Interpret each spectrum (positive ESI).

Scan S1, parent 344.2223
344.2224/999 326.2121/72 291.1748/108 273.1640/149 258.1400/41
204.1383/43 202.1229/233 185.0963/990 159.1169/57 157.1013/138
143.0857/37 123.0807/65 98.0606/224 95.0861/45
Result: The ion is C21H30NO3+. (p = 1.00). Observed at 490 s.

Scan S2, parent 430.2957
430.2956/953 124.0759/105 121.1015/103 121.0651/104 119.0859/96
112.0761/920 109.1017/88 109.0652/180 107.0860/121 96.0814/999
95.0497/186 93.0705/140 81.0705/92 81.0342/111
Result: The ion is C26H40NO4+. (p = 1.00). Observed at 490 s.

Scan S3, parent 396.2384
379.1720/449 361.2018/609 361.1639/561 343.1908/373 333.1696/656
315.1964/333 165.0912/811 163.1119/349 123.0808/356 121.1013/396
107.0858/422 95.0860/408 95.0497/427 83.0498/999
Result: The ion is C21H34NO6+. (p = 1.00). Observed at 494 s.

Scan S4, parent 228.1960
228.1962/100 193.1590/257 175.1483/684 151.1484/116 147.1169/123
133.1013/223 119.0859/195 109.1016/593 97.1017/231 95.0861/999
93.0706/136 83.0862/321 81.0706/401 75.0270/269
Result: The ion is C13H26NO2+. (p = 1.00). Observed at 495 s.

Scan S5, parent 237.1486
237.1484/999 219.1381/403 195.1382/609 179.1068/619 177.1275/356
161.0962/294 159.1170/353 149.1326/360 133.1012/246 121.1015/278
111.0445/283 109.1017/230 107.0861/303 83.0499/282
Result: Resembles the [M+H-2H2O]+ spectrum of Dihydroartemisinin (CC1CCC2C(C)C(O)OC3OC4(C)CCC1C32OO4, m/z 249.1485); the precursor differs by -C. That gives C14H21O3+. The link is tentative. Observed at 496 s.

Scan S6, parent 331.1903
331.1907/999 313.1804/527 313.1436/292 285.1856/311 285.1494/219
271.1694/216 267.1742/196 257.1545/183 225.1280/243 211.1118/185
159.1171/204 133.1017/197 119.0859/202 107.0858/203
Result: The ion is C20H27O4+. (p = 1.00). Observed at 497 s.

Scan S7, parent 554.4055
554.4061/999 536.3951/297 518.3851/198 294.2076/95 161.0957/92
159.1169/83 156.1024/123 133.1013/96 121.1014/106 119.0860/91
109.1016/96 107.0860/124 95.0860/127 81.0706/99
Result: Ion formula probably C31H56NO7+. (p = 0.79). Observed at 499 s.

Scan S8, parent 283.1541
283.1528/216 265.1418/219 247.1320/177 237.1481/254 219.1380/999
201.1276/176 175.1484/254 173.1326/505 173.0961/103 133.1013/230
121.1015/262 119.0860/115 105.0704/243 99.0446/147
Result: Likely formula C15H22O5 ([M+H]+, ion C15H23O5+). (p = 0.95). Observed at 502 s.

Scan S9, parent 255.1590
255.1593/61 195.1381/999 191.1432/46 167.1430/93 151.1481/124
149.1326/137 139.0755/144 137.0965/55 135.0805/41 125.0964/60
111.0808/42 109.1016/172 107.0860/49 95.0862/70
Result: The ion is C14H23O4+. (p = 0.99). Observed at 506 s.

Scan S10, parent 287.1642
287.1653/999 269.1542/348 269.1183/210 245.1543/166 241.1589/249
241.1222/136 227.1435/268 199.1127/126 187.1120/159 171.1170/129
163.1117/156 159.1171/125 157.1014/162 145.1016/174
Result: The ion is C18H23O3+. (p = 1.00). Observed at 506 s.

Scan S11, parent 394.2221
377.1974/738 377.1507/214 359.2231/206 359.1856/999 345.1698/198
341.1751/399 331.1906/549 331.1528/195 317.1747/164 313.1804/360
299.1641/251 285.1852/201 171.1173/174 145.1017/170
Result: Likely formula C21H28O6 ([M+NH4]+, ion C21H32NO6+). (p = 0.95). Observed at 506 s.

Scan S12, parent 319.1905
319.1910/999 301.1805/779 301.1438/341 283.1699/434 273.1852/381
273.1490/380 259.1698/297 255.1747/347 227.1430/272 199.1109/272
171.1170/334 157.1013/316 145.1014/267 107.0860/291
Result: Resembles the [M+H]+ spectrum of parthenolide (C=C1C(=O)OC2C1CCC(C)=CCCC1(C)OC21, m/z 249.1485); the precursor differs by +C4H6O. Ion C19H27O4+, neutral C19H26O4. The formula is firmer than the structure. Observed at 508 s.

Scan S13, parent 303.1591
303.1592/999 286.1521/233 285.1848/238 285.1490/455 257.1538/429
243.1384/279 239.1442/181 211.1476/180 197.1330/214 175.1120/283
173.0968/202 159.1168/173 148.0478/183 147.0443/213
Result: The ion is C18H23O4+. (p = 1.00). Observed at 508 s.

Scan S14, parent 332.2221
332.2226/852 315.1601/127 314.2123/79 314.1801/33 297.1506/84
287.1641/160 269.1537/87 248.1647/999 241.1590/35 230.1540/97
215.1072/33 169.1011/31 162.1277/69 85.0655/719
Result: The ion is C20H30NO3+. (p = 1.00). Observed at 509 s.

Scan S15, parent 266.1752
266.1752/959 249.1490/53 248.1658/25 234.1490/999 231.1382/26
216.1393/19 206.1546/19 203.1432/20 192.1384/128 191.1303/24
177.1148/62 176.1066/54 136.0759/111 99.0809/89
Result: The ion is C15H24NO3+. (p = 1.00). Observed at 510 s.

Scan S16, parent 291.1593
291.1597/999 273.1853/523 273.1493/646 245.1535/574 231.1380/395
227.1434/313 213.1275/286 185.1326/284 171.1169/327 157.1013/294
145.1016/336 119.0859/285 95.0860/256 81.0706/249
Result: The ion is C17H23O4+. (p = 0.99). Observed at 511 s.

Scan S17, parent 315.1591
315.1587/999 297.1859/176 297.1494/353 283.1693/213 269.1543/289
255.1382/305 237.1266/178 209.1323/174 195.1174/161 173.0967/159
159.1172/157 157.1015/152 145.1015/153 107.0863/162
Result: The ion is C19H23O4+. (p = 1.00). Observed at 511 s.

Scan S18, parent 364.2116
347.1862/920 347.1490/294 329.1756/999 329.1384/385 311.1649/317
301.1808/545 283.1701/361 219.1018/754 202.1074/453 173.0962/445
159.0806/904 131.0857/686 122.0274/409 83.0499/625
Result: The ion is C20H30NO5+. (p = 1.00). Observed at 513 s.

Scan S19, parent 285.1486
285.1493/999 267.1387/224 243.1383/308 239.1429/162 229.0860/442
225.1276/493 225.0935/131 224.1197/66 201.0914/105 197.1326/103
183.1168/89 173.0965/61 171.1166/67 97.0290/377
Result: The ion is C18H21O3+. (p = 1.00). Observed at 513 s.

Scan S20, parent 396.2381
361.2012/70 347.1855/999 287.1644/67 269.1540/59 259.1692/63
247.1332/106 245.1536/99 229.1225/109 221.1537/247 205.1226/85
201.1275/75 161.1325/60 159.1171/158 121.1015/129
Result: Likely formula C21H30O6 ([M+NH4]+, ion C21H34NO6+). (p = 0.99). Observed at 516 s.

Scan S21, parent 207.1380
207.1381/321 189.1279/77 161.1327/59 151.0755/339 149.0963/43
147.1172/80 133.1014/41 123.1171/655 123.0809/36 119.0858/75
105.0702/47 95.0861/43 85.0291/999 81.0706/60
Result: The ion is C13H19O2+. (p = 1.00). Observed at 519 s.

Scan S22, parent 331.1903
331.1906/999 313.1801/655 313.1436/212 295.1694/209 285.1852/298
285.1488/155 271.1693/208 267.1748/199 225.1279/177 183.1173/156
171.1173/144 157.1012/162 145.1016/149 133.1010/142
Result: The ion is C20H27O4+. (p = 1.00). Observed at 519 s.

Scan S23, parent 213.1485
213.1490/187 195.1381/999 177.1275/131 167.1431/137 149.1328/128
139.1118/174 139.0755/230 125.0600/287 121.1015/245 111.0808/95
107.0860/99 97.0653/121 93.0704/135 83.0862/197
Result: Likely formula C12H20O3 ([M+H]+, ion C12H21O3+). (p = 0.95). Observed at 520 s.

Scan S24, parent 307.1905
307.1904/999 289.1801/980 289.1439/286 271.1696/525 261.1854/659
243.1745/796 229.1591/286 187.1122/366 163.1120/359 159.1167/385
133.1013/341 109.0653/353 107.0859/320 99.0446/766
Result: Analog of parthenolide (C=C1C(=O)OC2C1CCC(C)=CCCC1(C)OC21); mass difference +58.0419, +C3H6O. Ion C18H27O4+, neutral C18H26O4. The formula is firmer than the structure. Observed at 523 s.

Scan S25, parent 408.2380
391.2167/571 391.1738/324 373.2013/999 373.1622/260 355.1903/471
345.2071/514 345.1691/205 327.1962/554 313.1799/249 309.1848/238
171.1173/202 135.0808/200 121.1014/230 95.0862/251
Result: Likely formula C22H30O6 ([M+NH4]+, ion C22H34NO6+). (p = 0.97). Observed at 523 s.

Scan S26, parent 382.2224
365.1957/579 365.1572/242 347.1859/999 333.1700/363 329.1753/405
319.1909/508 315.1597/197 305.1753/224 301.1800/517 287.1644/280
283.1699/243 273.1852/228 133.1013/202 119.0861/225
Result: Likely formula C20H28O6 ([M+NH4]+, ion C20H32NO6+). (p = 0.97). Observed at 524 s.

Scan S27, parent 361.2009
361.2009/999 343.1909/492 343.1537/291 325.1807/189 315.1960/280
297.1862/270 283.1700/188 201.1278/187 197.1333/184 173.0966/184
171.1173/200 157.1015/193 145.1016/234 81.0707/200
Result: The ion is C21H29O5+. (p = 0.99). Observed at 532 s.

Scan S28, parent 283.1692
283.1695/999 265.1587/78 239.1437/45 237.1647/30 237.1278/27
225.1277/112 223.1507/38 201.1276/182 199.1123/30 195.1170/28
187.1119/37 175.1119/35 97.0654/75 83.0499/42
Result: The ion is C19H23O2+. (p = 1.00). Observed at 535 s.

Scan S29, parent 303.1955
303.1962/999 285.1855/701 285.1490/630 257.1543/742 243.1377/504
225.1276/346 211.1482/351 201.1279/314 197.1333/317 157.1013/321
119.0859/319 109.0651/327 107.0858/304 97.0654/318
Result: The ion is C19H27O3+. (p = 1.00). Observed at 535 s.

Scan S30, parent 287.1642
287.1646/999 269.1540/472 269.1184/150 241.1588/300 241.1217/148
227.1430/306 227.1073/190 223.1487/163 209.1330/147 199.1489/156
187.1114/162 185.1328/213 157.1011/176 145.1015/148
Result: The ion is C18H23O3+. (p = 1.00). Observed at 536 s.

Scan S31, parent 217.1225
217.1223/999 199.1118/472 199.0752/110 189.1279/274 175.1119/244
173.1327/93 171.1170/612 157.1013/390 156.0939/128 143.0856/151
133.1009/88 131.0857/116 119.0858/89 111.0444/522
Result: The ion is C14H17O2+. (p = 0.99). Observed at 536 s.

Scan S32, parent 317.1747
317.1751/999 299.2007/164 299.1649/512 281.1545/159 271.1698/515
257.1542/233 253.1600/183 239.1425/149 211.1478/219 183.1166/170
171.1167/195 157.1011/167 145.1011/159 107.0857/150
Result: Likely formula C19H24O4 ([M+H]+, ion C19H25O4+). (p = 0.74). Observed at 540 s.

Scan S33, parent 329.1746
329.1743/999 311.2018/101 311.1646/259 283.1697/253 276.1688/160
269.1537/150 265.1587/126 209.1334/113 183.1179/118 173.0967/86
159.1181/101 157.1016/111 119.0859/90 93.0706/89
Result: The ion is C20H25O4+. (p = 1.00). Observed at 540 s.

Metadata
Source given for the study: environmental samples
MS platform: Q Exactive
Preparation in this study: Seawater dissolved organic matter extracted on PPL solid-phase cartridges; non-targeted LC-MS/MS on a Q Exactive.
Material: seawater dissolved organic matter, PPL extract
Extract: PPL solid-phase extraction
Setting: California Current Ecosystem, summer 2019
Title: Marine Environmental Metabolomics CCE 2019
